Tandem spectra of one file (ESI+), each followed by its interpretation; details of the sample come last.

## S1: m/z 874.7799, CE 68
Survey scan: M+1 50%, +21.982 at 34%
338.2698 <47> 311.2579 <36> 221.2247 <33> 211.0754 <39> 177.1650 <42> 175.1466 <86> [C13H19+] 163.1465 <73> [C12H19+] 161.1316 <73> [C12H17+] 153.1281 <75> 149.1297 <152> 147.1155 <51> [C11H15+] 137.1312 <161> [C10H17+] 135.1147 <93> [C10H15+] 133.0988 <158> [C10H13+] 131.0842 <27> 127.1086 <59> 125.0950 <29> 124.1184 <29> 123.1148 <356> [C9H15+] 121.0991 <416> [C9H13+] 119.0844 <65> [C9H11+] 117.0669 <84> 113.1066 <30> 111.0793 <102> [C7H11O+] 109.0998 <999> [C8H13+] 108.0856 <36> 107.0844 <245> [C8H11+] 105.0683 <222> [C8H9+]
Call: C55H104NO6+; most likely C55H100O6 as [M+NH4]+. No structure assigned. Class: Glycerolipids. Confidence 0.97. Retention time: 1.0 min.

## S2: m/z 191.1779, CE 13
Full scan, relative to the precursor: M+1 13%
191.1773 <426> [C14H23+ (precursor)] 149.1315 <175> [C11H17+ (C3H6 lost)] 148.1222 <25> 136.1165 <59> 135.1154 <999> [C10H15+ (C4H8 lost)] 133.0998 <75> [C10H13+ (C4H10 lost)] 122.1020 <80> 121.1000 <542> [C9H13+ (C5H10 lost)] 120.0901 <32> 119.0849 <88> [C9H11+ (C5H12 lost)] 109.0992 <77> [C8H13+ (C6H10 lost)] 108.0860 <64> 107.0843 <242> [C8H11+ (C6H12 lost)] 105.0675 <73>
Call: Ion formula C14H23+; adduct and structure open. Confidence 0.99. Retention time: 1.1 min.

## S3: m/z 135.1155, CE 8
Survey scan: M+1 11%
135.1156 <999> [C10H15+ (precursor)] 121.0935 <10> 120.0888 <49> 119.0842 <257> [C9H11+ (CH4 lost)] 117.0674 <34> 109.0738 <14> 108.0856 <9> 107.0846 <208> [C8H11+ (C2H4 lost)] 105.0686 <103> [C8H9+ (C2H6 lost)] 104.9991 <13> 104.0587 <20> 103.0522 <29>
Call: Ion formula C10H15+; adduct and structure open. Confidence 0.99. Retention time: 1.1 min.

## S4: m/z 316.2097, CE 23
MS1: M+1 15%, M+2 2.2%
316.2099 <66> [C16H30NO5+ (precursor)] 216.1212 <48> [C10H18NO4+ (C6H12O lost)] 128.1044 <52> 123.1157 <191> [C9H15+ (C7H15NO5 lost)] 115.0376 <63> [C5H7O3+] 109.0628 <29> 103.0936 <22> 102.0901 <999> [C5H12NO+]
Call: C16H30NO5+; most likely C16H29NO5 as [M+H]+. No structure assigned. Confidence 0.90. Retention time: 1.1 min.
Possible structures for C16H29NO5 [M+H]+ (probability): COC(=O)CCC(=O)OCCN1C(C)(C)CC(O)CC1(C)C: 0.06; CC1(C)CC(OC(=O)CCCC(=O)O)CC(C)(C)N1CCO (in silico): 0.03; COC(=O)CCC(=O)OC1CC(C)(C)N(CCO)C(C)(C)C1 (in silico): 0.03; something else: 0.88

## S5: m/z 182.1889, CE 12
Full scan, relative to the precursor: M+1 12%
182.1886 <999> [C12H24N+ (precursor)] 154.0582 <6> 124.0796 <11> 101.1164 <17> 101.0390 <13> 100.1103 <170> [C6H14N+ (C6H10 lost)]
Call: Ion formula C12H24N+; adduct and structure open. Confidence 1.00. Retention time: 1.2 min.

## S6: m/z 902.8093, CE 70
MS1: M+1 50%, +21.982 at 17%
516.4431 <82> 265.2539 <187> 245.2233 <113> [C18H29+] 235.0601 <70> 179.1418 <176> [C12H19O+] 173.1239 <107> 163.1450 <106> 153.1301 <71> 149.1279 <92> 148.1181 <106> 147.1155 <218> [C11H15+] 138.1353 <93> 137.1328 <209> 135.1153 <985> [C10H15+] 133.0994 <140> [C10H13+] 129.0634 <156> 125.0915 <220> 123.1153 <896> [C9H15+] 122.1028 <95> 121.1006 <999> [C9H13+] 119.0841 <520> [C9H11+] 111.1150 <539> [C8H15+] 111.0789 <406> [C7H11O+] 109.1000 <956> [C8H13+] 108.0858 <192> 107.0840 <781> [C8H11+] 105.0695 <206> [C8H9+] 100.0756 <82>
Call: Tentative composition C57H108NO6+. Retention time: 1.2 min.

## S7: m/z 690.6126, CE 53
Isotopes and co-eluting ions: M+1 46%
553.8450 <149> 369.3484 <676> [C27H45+] 314.2253 <146> 313.2850 <115> [C23H37+] 257.2234 <252> [C19H29+] 245.2232 <145> [C18H29+] 219.2074 <130> [C16H27+] 217.1917 <361> [C16H25+] 215.1780 <275> [C16H23+] 201.1629 <172> 189.1603 <109> 175.1466 <276> [C13H19+] 163.1488 <152> 161.1312 <999> [C12H17+] 151.1374 <242> 149.1317 <476> [C11H17+] 147.1149 <952> [C11H15+] 141.1229 <124> 137.1312 <183> [C10H17+] 135.1149 <358> [C10H15+] 133.0990 <526> [C10H13+] 125.0935 <145> 123.1143 <223> 121.0992 <530> [C9H13+] 119.0841 <479> [C9H11+] 109.0994 <932> [C8H13+] 107.0828 <473> 105.0675 <372>
Call: Fragments are those of a cholesteryl ester. Mass fits CE 20:4, C47H76O2, as [M+NH4]+. Retention time: 1.3 min.

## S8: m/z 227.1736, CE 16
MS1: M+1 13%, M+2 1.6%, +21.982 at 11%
227.1732 <999> [C12H23N2O2+ (precursor)] 214.1120 <8> 212.1038 <11> 210.1616 <19> 209.1629 <232> [C12H21N2O+ (H2O lost)] 186.0644 <12> 185.1449 <6> 183.1118 <20> 169.0923 <15> 153.0914 <12> 152.1148 <16> 142.0971 <89> 135.1148 <13> [C10H15+ (C2H8N2O2 lost)] 125.0921 <14> 124.0875 <9> 115.0933 <41> 114.0895 <283> [C6H12NO+ (C6H11NO lost)] 113.1060 <90> [C6H13N2+ (C6H10O2 lost)] 107.0850 <28> [C8H11+ (C4H12N2O2 lost)] 100.1101 <36> [C6H14N+ (C6H9NO2 lost)]
Call: Ion formula C12H23N2O2+; adduct and structure open. Confidence 0.92. Retention time: 1.3 min.

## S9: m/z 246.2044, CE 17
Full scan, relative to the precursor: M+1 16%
246.2028 <999> [C13H28NO3+ (precursor)] 227.1466 <26> 199.1205 <25> 185.1389 <47> 182.0991 <26> 181.0953 <21> 169.0968 <28> 159.0541 <20> 146.1161 <485> [C7H16NO2+ (C6H12O lost)] 142.1215 <25> 132.0999 <23> 129.0893 <104> [C7H13O2+ (C6H15NO lost)] 128.1089 <18> 126.0112 <22> 124.0835 <42> 123.1159 <121> [C9H15+ (C4H13NO3 lost)] 115.0819 <18> 106.0854 <535> [C4H12NO2+ (C9H16O lost)] 105.0656 <25> 103.0907 <51> 103.0726 <88> 102.0899 <891> [C5H12NO+ (C8H16O2 lost)]
Call: C13H28NO3+; most likely C13H27NO3 as [M+H]+. No structure assigned. Confidence 0.95. Retention time: 1.5 min.
Possible structures for C13H27NO3 [M+H]+ (probability): CC1(C)CC(O)CC(C)(C)N1CCOCCO (in silico): 0.18; CC1(C)CC(OCCO)CC(C)(C)N1CCO: 0.05; CC(C)(O)CON1C(C)(C)CC(O)CC1(C)C: 0.03; something else: 0.74

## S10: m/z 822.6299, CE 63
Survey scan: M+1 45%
185.0743 <63> 184.0715 <999> [C5H15NO4P+] 146.9791 <29> 124.9982 <245> [C2H6O4P+] 104.1052 <32>
Call: C48H89NO7P+; most likely C48H88NO7P as [M+H]+. No structure assigned. Confidence 0.97. Retention time: 1.5 min.

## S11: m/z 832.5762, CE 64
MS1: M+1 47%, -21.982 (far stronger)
264.2636 <56> [C16H35NNa+] 184.1025 <20> 184.0717 <999> 159.0781 <37> 149.1310 <26> 148.9827 <60> 146.9807 <366> [C2H5NaO4P+] 137.0568 <71> [C6H10NaO2+] 133.0983 <39> 129.0673 <24> 124.9973 <281> 123.1116 <31> 121.0993 <56> [C9H13+] 119.0841 <55> [C9H11+] 109.0982 <32> 105.0678 <53> [C8H9+] 104.1048 <70> 101.0532 <88>
Call: Ion formula C46H84NNaO8P+; adduct and structure open. Class: Glycerophospholipids. Another ion of the same compound would help confirm this. Confidence 0.97. Retention time: 1.7 min.

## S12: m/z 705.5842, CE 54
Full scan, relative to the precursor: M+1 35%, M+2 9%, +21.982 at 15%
185.0743 <80> 184.0716 <999> [C5H15NO4P+] 166.0619 <24> 124.9983 <163> [C2H6O4P+] 104.1064 <23>
Call: Lipid: SM 34:0;O2 (C39H81N2O6P, [M+H]+). Retention time: 3.4 min.

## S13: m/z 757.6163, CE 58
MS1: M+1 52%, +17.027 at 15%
227.1209 <24> 185.0740 <37> 184.0707 <999> [C5H15NO4P+] 169.0968 <28> 124.9976 <120> 104.1059 <59> [C5H14NO+]
Call: Level 3: SM 38:2;O2 | C43H85N2O6P | [M+H]+. Retention time: 3.4 min.

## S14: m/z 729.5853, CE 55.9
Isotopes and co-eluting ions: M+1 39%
184.0709 <999> [C5H15NO4P+] 124.9979 <138> [C2H6O4P+]
Call: Fragments are those of a sphingomyelin. Mass fits SM 36:2;O2, C41H81N2O6P, as [M+H]+. Retention time: 3.7 min.

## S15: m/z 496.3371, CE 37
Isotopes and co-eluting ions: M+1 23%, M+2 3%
185.0740 <27> 184.0719 <999> [C5H15NO4P+] 124.9984 <100> [C2H6O4P+]
Call: Ion formula C24H51NO7P+; adduct and structure open. Confidence 0.99. Retention time: 4.0 min.

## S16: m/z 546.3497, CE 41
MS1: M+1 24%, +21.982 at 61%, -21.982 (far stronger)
184.0713 <999> 166.0600 <42> 146.9808 <30> 124.9983 <244> 105.1087 <26> 104.1056 <768> [C5H14NO+]
Call: Ion formula C26H54NNaO7P+; adduct and structure open. Another ion of the same compound would help confirm this. Confidence 0.97. Retention time: 4.2 min.

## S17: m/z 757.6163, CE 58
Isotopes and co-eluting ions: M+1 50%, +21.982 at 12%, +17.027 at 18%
185.0749 <28> 184.1432 <21> 184.0710 <999> [C5H15NO4P+] 166.0623 <20> 146.9803 <52> 124.9981 <197> [C2H6O4P+] 116.0654 <31> 104.1047 <85>
Call: C43H86N2O6P+; most likely C43H85N2O6P as [M+H]+. No structure assigned. Class: Sphingolipids. Confidence 0.98. Retention time: 4.2 min.

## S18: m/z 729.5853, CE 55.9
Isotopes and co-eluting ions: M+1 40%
184.0714 <999> [C5H15NO4P+] 124.9979 <169> [C2H6O4P+]
Call: Lipid: SM 36:2;O2 (C41H81N2O6P, [M+H]+). Retention time: 4.3 min.

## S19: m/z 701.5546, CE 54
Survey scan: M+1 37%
184.0716 <999> [C5H15NO4P+] 166.0602 <44> [C5H13NO3P+] 124.9979 <108> [C2H6O4P+]
Call: Lipid SM 34:2;O2 (C39H77N2O6P, [M+H]+); chains and positions are not fixed. Confidence 0.99. Retention time: 4.3 min.

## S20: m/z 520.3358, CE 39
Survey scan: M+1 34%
518.3376 <76> 459.2466 <58> 318.1496 <82> 313.2751 <57> 281.1484 <77> [C12H26O5P+] 266.1028 <131> [C14H19O3P+•] 248.0894 <61> [C13H14NO4+] 238.1099 <222> 235.0532 <70> 223.1538 <60> 198.1199 <77> 196.1418 <64> 184.0708 <981> [C5H15NO4P+] 170.1256 <59> 169.0943 <105> 157.0951 <67> 155.0810 <119> [C5H16O3P+] 146.9798 <201> 144.0826 <58> 143.0791 <238> 141.1003 <70> 139.0707 <67> 130.1335 <96> 125.1064 <66> 124.9983 <102> [C2H6O4P+] 113.1064 <251> 104.1056 <999> [C5H14NO+] 100.0736 <141> [C5H10NO+]
Call: Ion formula C26H51NO7P+; adduct and structure open. Class: Glycerophospholipids. Confidence 0.91. Retention time: 5.1 min.

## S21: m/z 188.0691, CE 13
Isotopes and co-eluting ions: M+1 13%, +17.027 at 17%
188.0692 <489> [C11H10NO2+ (precursor)] 172.1635 <44> 172.1124 <60> 172.0353 <52> 171.1595 <156> 171.1133 <62> 170.0583 <93> [C11H8NO+ (H2O lost)] 160.0724 <57> 147.0602 <265> 146.0581 <999> [C9H8NO+ (C2H2O lost)] 145.0996 <81> 144.0785 <257> [C10H10N+ (CO2 lost)] 143.0690 <78> 142.0636 <64> [C10H8N+ (CH2O2 lost)] 141.0567 <85> 140.0495 <53> 132.0771 <90> 130.1305 <138> 119.0648 <49> 119.0124 <85> 118.0628 <263> 117.0668 <91> 114.0879 <67> 113.1066 <149> 112.0783 <59> 112.0466 <78> 111.0897 <72> 100.0750 <93>
Call: Ion formula C11H10NO2+; adduct and structure open. Confidence 1.00. Retention time: 6.1 min.

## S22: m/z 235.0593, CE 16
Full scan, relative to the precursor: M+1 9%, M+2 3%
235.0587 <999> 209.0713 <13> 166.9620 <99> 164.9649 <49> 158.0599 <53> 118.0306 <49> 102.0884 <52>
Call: No confident match or formula. Retention time: 6.6 min.

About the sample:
Organism: Homo sapiens
Mass spectrometer: Agilent 6550 QTOF
Material: follicular fluid
Method: HILIC positive mode
Clinical group: unexplained infertility
Sample: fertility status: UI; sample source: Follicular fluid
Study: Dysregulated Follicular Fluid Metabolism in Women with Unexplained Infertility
